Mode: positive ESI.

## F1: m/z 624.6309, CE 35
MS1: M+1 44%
	(81.0699,6%)
	(89.0597,12%)
	(95.0856,6%) "C7H11+"
	(109.1011,4%) "C8H13+"
	(133.0860,7%)
	(254.2851,4%) "C17H36N+"
	(266.2847,14%) "C18H36N+"
	(284.2953,27%) "C18H38NO+"
	(302.3057,7%) "C18H40NO2+"
	(340.3585,17%) "C22H46NO+"
	(368.3895,5%) "C24H50NO+"
	(588.6103,7%) "C40H78NO+"
	(606.6201,100%) "C40H80NO2+"
	(624.6302,28%) "C40H82NO3+ (precursor)"
Cer 40:0;O2, C40H81NO3, [M+H]+ (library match). Sum composition; the individual chains are not resolved. Class: ceramide. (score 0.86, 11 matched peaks). RT = 10.2 min

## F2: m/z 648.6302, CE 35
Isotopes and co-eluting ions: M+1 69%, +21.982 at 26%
	(82.0651,3%)
	(147.1167,5%) "C11H15+"
	(235.0522,6%)
	(252.2689,9%) "C17H34N+"
	(264.2690,100%) "C18H34N+"
	(282.2796,16%) "C18H36NO+"
	(291.1148,6%)
	(347.1780,5%)
	(348.1811,3%)
	(442.2966,5%)
	(612.6094,7%) "C42H78NO+"
	(630.6199,28%) "C42H80NO2+"
	(648.6275,5%) "C42H82NO3+ (precursor)"
Lipid: Cer 18:1;O2/24:1 (C42H81NO3, [M+H]+). RT = 9.8 min

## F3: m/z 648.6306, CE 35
	(81.0699,7%) "C6H9+"
	(147.1169,13%) "C11H15+"
	(235.0524,11%)
	(264.2690,100%) "C18H34N+"
	(282.2794,19%) "C18H36NO+"
	(284.2954,14%) "C18H38NO+"
	(291.1148,13%)
	(292.1180,8%)
	(347.1784,13%)
	(348.1817,16%)
	(441.2932,11%)
	(442.2964,23%)
	(630.6199,53%) "C42H80NO2+"
	(648.6266,35%) "C42H82NO3+ (precursor)"
C42H82NO3+; most likely C42H81NO3 as [M+H]+. No structure assigned. Likely class: Sphingolipids. RT = 9.8 min

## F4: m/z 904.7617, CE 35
	(95.0858,14%) "C7H11+"
	(133.0861,60%)
	(165.0914,23%) "C10H13O2+"
	(177.1122,28%)
	(293.2119,100%) "C18H29O3+"
	(520.5090,18%) "C34H66NO2+"
	(521.5126,25%)
	(535.5295,14%)
	(569.6578,14%)
	(577.5202,62%) "C37H69O4+"
	(605.4788,56%) "C37H65O6+"
	(631.4953,91%) "C39H67O6+"
	(887.6680,35%)
	(904.7727,22%)
Tentative composition C55H102NO8+. RT = 10.1 min

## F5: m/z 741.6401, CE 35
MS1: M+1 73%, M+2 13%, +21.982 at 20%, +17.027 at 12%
	(165.0912,6%) "C10H13O2+"
	(247.1697,8%) "C16H23O2+"
	(293.1750,14%) "C17H25O4+"
	(333.2798,6%) "C22H37O2+"
	(439.3221,7%)
	(445.3327,7%) "C28H45O4+"
	(457.3328,6%) "C29H45O4+"
	(649.5928,11%) "C45H77O2+"
	(677.6250,6%) "C47H81O2+"
	(687.6086,7%) "C48H79O2+"
	(695.6342,7%) "C47H83O3+"
	(705.6195,32%) "C48H81O3+"
	(723.6302,100%) "C48H83O4+"
	(741.6428,19%) "C48H85O5+ (precursor)"
Tentative composition C48H85O5+. RT = 9.9 min

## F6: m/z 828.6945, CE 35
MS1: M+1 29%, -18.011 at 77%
	(95.0856,10%) "C7H11+"
	(107.0857,8%) "C8H11+"
	(109.1014,13%) "C8H13+"
	(149.1328,8%) "C11H17+"
	(165.0910,8%) "C10H13O2+"
	(252.2695,16%) "C17H34N+"
	(264.2691,100%) "C18H34N+"
	(383.3448,9%)
	(399.2504,8%)
	(618.6198,9%) "C41H80NO2+"
	(630.6202,46%) "C42H80NO2+"
	(648.6318,30%) "C42H82NO3+"
	(687.6280,8%) "C45H83O4+"
	(810.6923,56%)
[M+H]+ of HexCer 42:1;O3, C48H93NO9. RT = 9.8 min

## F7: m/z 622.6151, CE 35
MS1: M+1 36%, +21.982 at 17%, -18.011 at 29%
	(82.0652,4%) "C5H8N+"
	(236.2378,20%) "C16H30N+"
	(250.2534,4%)
	(252.2691,9%) "C17H34N+"
	(264.2692,100%) "C18H34N+"
	(282.2799,13%) "C18H36NO+"
	(586.5938,7%) "C40H76NO+"
	(604.6044,29%) "C40H78NO2+"
Cer 18:1;O2/22:0, C40H79NO3, [M+H]+; ceramide by its class-specific fragments. Double-bond positions are not determined. RT = 10.0 min

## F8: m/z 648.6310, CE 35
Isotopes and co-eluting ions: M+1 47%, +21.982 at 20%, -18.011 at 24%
	(82.0651,7%) "C5H8N+"
	(252.2692,6%) "C17H34N+"
	(253.2725,9%)
	(254.2758,3%)
	(264.2692,84%) "C18H34N+"
	(265.2725,100%)
	(266.2758,36%)
	(282.2799,8%) "C18H36NO+"
	(283.2831,12%)
	(284.2863,5%)
	(602.6167,4%)
	(614.6166,14%)
	(632.6271,54%)
Fragments are those of a ceramide. Mass fits Cer 18:1;O2/24:1, C42H81NO3, as [M+H]+. Double-bond positions are not determined. RT = 9.9 min

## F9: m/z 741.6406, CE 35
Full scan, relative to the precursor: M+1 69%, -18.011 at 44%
	(109.1012,6%) "C8H13+"
	(149.0962,6%) "C10H13O+"
	(165.0912,16%) "C10H13O2+"
	(293.1761,6%)
	(429.3745,16%) "C29H49O2+"
	(439.3232,5%)
	(447.3849,10%) "C29H51O3+"
	(649.5907,7%) "C45H77O2+"
	(677.6251,10%) "C47H81O2+"
	(687.6103,10%) "C48H79O2+"
	(695.6368,13%) "C47H83O3+"
	(705.6190,40%) "C48H81O3+"
	(723.6299,100%) "C48H83O4+"
	(741.6434,24%) "C48H85O5+ (precursor)"
Tentative composition C48H85O5+. RT = 10.0 min

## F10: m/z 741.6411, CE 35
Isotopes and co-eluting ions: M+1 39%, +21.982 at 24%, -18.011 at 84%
	(135.0806,8%) "C9H11O+"
	(149.0962,8%) "C10H13O+"
	(165.0911,14%) "C10H13O2+"
	(265.1804,13%) "C16H25O3+"
	(293.1756,16%) "C17H25O4+"
	(411.3287,11%)
	(439.3219,15%)
	(445.3325,18%) "C28H45O4+"
	(457.3329,9%) "C29H45O4+"
	(677.6261,14%) "C47H81O2+"
	(695.6370,19%)
	(705.6200,31%) "C48H81O3+"
	(723.6309,100%) "C48H83O4+"
	(741.6403,57%) "C48H85O5+ (precursor)"
Tentative composition C48H85O5+. RT = 10.1 min

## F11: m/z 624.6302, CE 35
	(85.1012,15%) "C6H13+"
	(87.0442,24%) "C4H7O2+"
	(89.0598,100%)
	(90.0632,11%)
	(97.1015,10%) "C7H13+"
	(117.0916,11%) "C6H13O2+"
	(133.0861,61%)
	(177.1124,22%)
	(221.1393,11%)
	(284.2967,9%)
	(295.7773,11%)
	(316.6645,11%)
	(340.3582,14%) "C22H46NO+"
	(606.6182,42%) "C40H80NO2+"
C40H82NO3+; most likely C40H81NO3 as [M+H]+. No structure assigned. Likely class: Sphingolipids. RT = 10.1 min

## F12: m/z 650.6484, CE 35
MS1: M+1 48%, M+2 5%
	(81.0699,11%) "C6H9+"
	(83.0856,5%) "C6H11+"
	(95.0856,9%) "C7H11+"
	(97.1012,6%) "C7H13+"
	(254.2847,12%) "C17H36N+"
	(264.2691,7%) "C18H34N+"
	(265.2725,6%)
	(266.2847,31%) "C18H36N+"
	(284.2953,94%) "C18H38NO+"
	(302.3061,39%) "C18H40NO2+"
	(366.3747,3%)
	(614.6252,14%) "C42H80NO+"
	(632.6353,94%) "C42H82NO2+"
	(650.6461,100%) "C42H84NO3+ (precursor)"
Composition C42H84NO3+; not identified further. Likely class: Sphingolipids. RT = 10.2 min

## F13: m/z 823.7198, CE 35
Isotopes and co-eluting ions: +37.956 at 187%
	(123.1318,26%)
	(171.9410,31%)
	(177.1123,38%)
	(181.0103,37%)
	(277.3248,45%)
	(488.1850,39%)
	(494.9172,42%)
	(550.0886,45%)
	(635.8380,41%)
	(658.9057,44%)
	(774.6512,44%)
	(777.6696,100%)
Unknown. RT = 10.0 min

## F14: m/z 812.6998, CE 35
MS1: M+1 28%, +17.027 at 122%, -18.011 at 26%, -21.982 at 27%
	(144.0622,3%)
	(187.8438,3%)
	(252.2691,8%) "C17H34N+"
	(264.2690,100%) "C18H34N+"
	(282.2793,8%) "C18H36NO+"
	(318.2114,3%)
	(614.6254,13%) "C42H80NO+"
	(632.6364,24%) "C42H82NO2+"
	(716.5928,4%)
	(794.6909,22%)
	(812.6938,5%) "C48H94NO8+ (precursor)"
Lipid: HexCer 18:1;O2/24:0 (C48H93NO8, [M+H]+). Double-bond positions are not determined. RT = 9.9 min

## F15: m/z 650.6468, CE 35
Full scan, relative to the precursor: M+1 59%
	(81.0700,5%) "C6H9+"
	(83.0855,6%) "C6H11+"
	(95.0856,6%) "C7H11+"
	(254.2845,4%)
	(264.2686,4%) "C18H34N+"
	(266.2849,18%) "C18H36N+"
	(284.2953,40%) "C18H38NO+"
	(302.3057,12%) "C18H40NO2+"
	(366.3743,3%)
	(591.6087,4%) "C40H79O2+"
	(614.6249,4%)
	(632.5756,5%)
	(632.6354,100%) "C42H82NO2+"
	(650.6461,37%) "C42H84NO3+ (precursor)"
Composition C42H84NO3+; not identified further. Likely class: Sphingolipids. RT = 10.1 min

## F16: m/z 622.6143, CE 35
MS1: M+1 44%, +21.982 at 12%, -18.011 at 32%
	(82.0652,6%) "C5H8N+"
	(89.0598,16%)
	(133.0861,9%)
	(236.2377,8%) "C16H30N+"
	(237.2411,10%)
	(253.2723,8%)
	(264.2692,70%) "C18H34N+"
	(265.2725,100%)
	(266.2759,36%)
	(282.2798,9%) "C18H36NO+"
	(283.2832,10%)
	(284.2860,5%)
	(588.5995,13%)
	(606.6104,51%)
Cer 18:1;O2/22:0, C40H79NO3, [M+H]+; ceramide by its class-specific fragments. Double-bond positions are not determined. RT = 9.9 min

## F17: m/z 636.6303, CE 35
	(82.0651,9%) "C5H8N+"
	(89.0597,20%)
	(133.0859,12%)
	(177.1124,9%)
	(250.2532,18%) "C17H32N+"
	(252.2687,9%) "C17H34N+"
	(264.2691,84%) "C18H34N+"
	(266.2852,8%) "C18H36N+"
	(278.2849,100%) "C19H36N+"
	(282.2795,12%) "C18H36NO+"
	(296.2957,14%) "C19H38NO+"
	(600.6089,11%) "C41H78NO+"
	(618.6201,63%) "C41H80NO2+"
	(636.6313,7%) "C41H82NO3+ (precursor)"
C41H82NO3+; most likely C41H81NO3 as [M+H]+. No structure assigned. Likely class: Sphingolipids. RT = 10.2 min

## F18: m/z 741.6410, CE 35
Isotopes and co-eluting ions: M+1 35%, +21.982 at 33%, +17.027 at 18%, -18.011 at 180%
	(165.0916,7%) "C10H13O2+"
	(211.1332,5%) "C12H19O3+"
	(247.1699,8%) "C16H23O2+"
	(293.1756,10%) "C17H25O4+"
	(315.2318,5%) "C21H31O2+"
	(427.3217,8%) "C28H43O3+"
	(439.3228,5%)
	(457.3330,7%) "C29H45O4+"
	(677.6201,6%)
	(687.6093,9%) "C48H79O2+"
	(695.6345,8%) "C47H83O3+"
	(705.6202,37%) "C48H81O3+"
	(723.6306,100%) "C48H83O4+"
	(741.6417,16%) "C48H85O5+ (precursor)"
Tentative composition C48H85O5+. RT = 9.8 min

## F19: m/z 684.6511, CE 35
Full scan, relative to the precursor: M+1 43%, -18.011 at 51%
	(86.0601,4%) "C4H8NO+"
	(89.0597,8%)
	(97.1013,5%) "C7H13+"
	(133.0860,7%)
	(252.2688,5%) "C17H34N+"
	(264.2690,24%) "C18H34N+"
	(265.2531,8%) "C18H33O+"
	(270.2803,4%) "C17H36NO+"
	(282.2797,45%) "C18H36NO+"
	(300.2902,13%) "C18H38NO2+"
	(630.6176,4%) "C42H80NO2+"
	(648.6301,18%) "C42H82NO3+"
	(666.6415,100%) "C42H84NO4+"
	(684.6490,21%) "C42H86NO5+ (precursor)"
C42H86NO5+; most likely C42H85NO5 as [M+H]+. No structure assigned. RT = 9.9 min

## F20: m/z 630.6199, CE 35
	(89.0597,19%)
	(133.0862,12%)
	(160.1570,5%)
	(250.2532,7%) "C17H32N+"
	(262.2534,100%) "C18H32N+"
	(264.2690,56%) "C18H34N+"
	(280.2640,13%) "C18H34NO+"
	(282.2794,12%) "C18H36NO+"
	(417.2625,6%)
	(515.5297,5%)
	(538.3579,5%)
	(600.6114,6%)
	(612.6065,9%) "C42H78NO+"
	(630.6201,30%) "C42H80NO2+ (precursor)"
Composition C42H80NO2+; not identified further. RT = 10.0 min

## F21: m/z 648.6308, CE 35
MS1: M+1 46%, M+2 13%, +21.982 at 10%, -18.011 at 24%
	(82.0652,4%)
	(252.2692,7%) "C17H34N+"
	(264.2692,100%) "C18H34N+"
	(282.2797,13%) "C18H36NO+"
	(612.6095,6%) "C42H78NO+"
	(630.6200,22%) "C42H80NO2+"
[M+H]+ of Cer 18:1;O2/24:1, C42H81NO3 (rule-based lipid annotation). Double-bond positions are not determined. May be an in-source fragment of F19. RT = 9.9 min

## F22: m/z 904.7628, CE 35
	(117.0911,19%) "C6H13O2+"
	(133.0861,100%)
	(165.0911,30%) "C10H13O2+"
	(177.1124,61%)
	(293.2118,83%) "C18H29O3+"
	(385.3695,32%) "C27H47N+•"
	(532.3768,18%) "C32H52O6+•"
	(577.5190,42%) "C37H69O4+"
	(605.4765,37%) "C37H65O6+"
	(631.4958,45%) "C39H67O6+"
	(706.6369,19%) "C44H84NO5+"
	(812.5682,24%)
	(886.7112,24%)
	(887.6677,44%)
Composition C55H102NO8+; not identified further. Likely class: Glycerolipids. RT = 10.0 min

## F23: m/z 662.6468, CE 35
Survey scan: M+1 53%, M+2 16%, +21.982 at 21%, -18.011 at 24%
	(82.0651,4%) "C5H8N+"
	(250.2536,4%) "C17H32N+"
	(252.2689,7%) "C17H34N+"
	(264.2690,100%) "C18H34N+"
	(278.2847,16%) "C19H36N+"
	(282.2796,11%) "C18H36NO+"
	(626.6245,8%) "C43H80NO+"
	(644.6353,35%) "C43H82NO2+"
Fragments are those of a ceramide. Mass fits Cer 18:1;O2/25:1, C43H83NO3, as [M+H]+. Double-bond positions are not determined. RT = 10.2 min

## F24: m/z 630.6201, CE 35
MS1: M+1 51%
	(82.0652,4%) "C5H8N+"
	(250.2533,3%)
	(252.2693,8%) "C17H34N+"
	(262.2534,42%) "C18H32N+"
	(264.2691,100%) "C18H34N+"
	(280.2643,4%) "C18H34NO+"
	(282.2797,11%) "C18H36NO+"
	(612.6084,7%) "C42H78NO+"
	(630.6202,28%) "C42H80NO2+ (precursor)"
Composition C42H80NO2+; not identified further. Likely class: Sphingolipids. RT = 10.0 min

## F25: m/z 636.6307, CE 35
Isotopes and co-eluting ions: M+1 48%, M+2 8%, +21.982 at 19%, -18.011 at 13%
	(82.0651,4%)
	(89.0598,5%)
	(133.0860,4%)
	(161.0963,11%) "C11H13O+"
	(203.1071,5%)
	(217.1590,3%)
	(264.2691,14%) "C18H34N+"
	(266.2848,9%) "C18H36N+"
	(278.2848,100%) "C19H36N+"
	(296.2953,9%) "C19H38NO+"
	(529.4625,3%)
	(600.6102,8%) "C41H78NO+"
	(618.6198,29%) "C41H80NO2+"
	(636.6283,3%) "C41H82NO3+ (precursor)"
C41H82NO3+; most likely C41H81NO3 as [M+H]+. No structure assigned. Likely class: Sphingolipids. RT = 10.1 min

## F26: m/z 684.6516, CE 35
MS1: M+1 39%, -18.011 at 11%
	(89.0597,9%)
	(133.0863,5%)
	(252.2690,6%) "C17H34N+"
	(264.2692,20%) "C18H34N+"
	(265.2534,7%) "C18H33O+"
	(282.2798,44%) "C18H36NO+"
	(300.2904,12%) "C18H38NO2+"
	(359.0292,3%)
	(429.0904,4%)
	(630.6183,4%)
	(648.6313,16%) "C42H82NO3+"
	(666.6415,100%) "C42H84NO4+"
	(667.5410,4%)
	(684.6440,25%) "C42H86NO5+ (precursor)"
Composition C42H86NO5+; not identified further. RT = 10.1 min

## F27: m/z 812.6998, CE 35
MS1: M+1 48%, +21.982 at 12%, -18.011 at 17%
	(252.2691,9%) "C17H34N+"
	(264.2691,100%) "C18H34N+"
	(282.2798,9%) "C18H36NO+"
	(614.6250,12%) "C42H80NO+"
	(632.6357,23%) "C42H82NO2+"
	(794.6887,26%) "C48H92NO7+"
HexCer 18:1;O2/24:0, C48H93NO8, [M+H]+; hexosylceramide by its class-specific fragments. RT = 9.9 min

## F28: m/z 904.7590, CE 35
	(133.0861,43%)
	(165.0909,15%) "C10H13O2+"
	(177.1123,23%)
	(293.2116,100%) "C18H29O3+"
	(340.3945,10%) "C23H50N+"
	(341.3425,14%) "C22H45O2+"
	(512.7318,11%)
	(577.5202,41%) "C37H69O4+"
	(605.4797,32%) "C37H65O6+"
	(631.4946,56%) "C39H67O6+"
	(747.7929,10%)
	(859.6714,10%)
	(886.7139,11%)
	(887.6697,18%)
Tentative composition C55H102NO8+. RT = 10.0 min

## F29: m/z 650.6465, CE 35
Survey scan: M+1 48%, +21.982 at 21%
	(81.0699,4%)
	(95.0855,6%) "C7H11+"
	(266.2848,17%) "C18H36N+"
	(284.2953,29%) "C18H38NO+"
	(302.3059,7%) "C18H40NO2+"
	(366.3751,3%)
	(591.6082,5%) "C40H79O2+"
	(614.6257,8%) "C42H80NO+"
	(632.6359,100%) "C42H82NO2+"
	(650.6479,16%) "C42H84NO3+ (precursor)"
Composition C42H84NO3+; not identified further. Likely class: Sphingolipids. RT = 10.1 min

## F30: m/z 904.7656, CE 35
	(95.0857,24%) "C7H11+"
	(117.0912,19%) "C6H13O2+"
	(133.0861,64%)
	(165.0914,25%) "C10H13O2+"
	(177.1125,31%)
	(293.2115,74%) "C18H29O3+"
	(341.3424,31%) "C22H45O2+"
	(401.7711,19%)
	(577.5198,44%) "C37H69O4+"
	(605.4775,47%) "C37H65O6+"
	(631.4948,100%) "C39H67O6+"
	(674.5851,19%) "C43H78O5+•"
	(887.6662,41%)
	(904.7745,34%)
Tentative composition C55H102NO8+. RT = 10.2 min

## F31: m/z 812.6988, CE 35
	(128.1663,66%)
	(134.8960,66%)
	(136.9220,63%)
	(142.8911,68%)
	(186.9365,81%)
	(223.2691,83%)
	(264.2682,88%) "C18H34N+"
	(283.2759,77%)
	(450.5238,90%)
	(459.3008,81%)
	(523.7014,100%)
	(588.2971,84%)
	(812.7039,100%) "C48H94NO8+ (precursor)"
[M+H]+ of HexCer 18:1;O2/24:0, C48H93NO8 (rule-based lipid annotation). RT = 10.1 min

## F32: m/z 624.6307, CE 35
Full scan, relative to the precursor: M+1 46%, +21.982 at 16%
	(81.0699,4%)
	(89.0597,11%)
	(95.0856,4%) "C7H11+"
	(133.0860,7%)
	(177.1125,3%)
	(256.2638,4%) "C16H34NO+"
	(266.2849,11%) "C18H36N+"
	(284.2953,23%) "C18H38NO+"
	(302.3062,4%) "C18H40NO2+"
	(340.3588,15%) "C22H46NO+"
	(368.3905,4%)
	(588.6088,5%) "C40H78NO+"
	(606.6202,100%) "C40H80NO2+"
	(624.6303,19%) "C40H82NO3+ (precursor)"
[M+H]+ of Cer 40:0;O2, C40H81NO3; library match, given at the level the spectrum supports. Compound class: ceramide. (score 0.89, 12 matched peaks). RT = 10.1 min

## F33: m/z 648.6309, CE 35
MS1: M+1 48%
	(147.1170,10%) "C11H15+"
	(235.0523,8%)
	(252.2690,19%) "C17H34N+"
	(262.2535,8%) "C18H32N+"
	(264.2691,100%) "C18H34N+"
	(282.2798,9%) "C18H36NO+"
	(291.1150,9%)
	(292.1185,6%)
	(347.1783,9%)
	(348.1815,7%)
	(442.2965,11%)
	(618.6198,10%) "C41H80NO2+"
	(630.6194,25%) "C42H80NO2+"
	(648.6218,19%) "C42H82NO3+ (precursor)"
[M+H]+ of Cer 18:1;O2/24:1, C42H81NO3 (rule-based lipid annotation). RT = 10.2 min

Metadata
Source: Homo sapiens
Mass spectrometer: Obitrap ID-X Tribrid
Study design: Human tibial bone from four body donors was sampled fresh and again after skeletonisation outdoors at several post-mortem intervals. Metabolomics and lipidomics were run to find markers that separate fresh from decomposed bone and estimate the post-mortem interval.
Clinical group: deceased body donor
Method: reversed-phase C18, positive ESI, lipidomics
Time: 219 days post-mortem
Material: tibial bone
Decomposition stage: Skeletonised
Data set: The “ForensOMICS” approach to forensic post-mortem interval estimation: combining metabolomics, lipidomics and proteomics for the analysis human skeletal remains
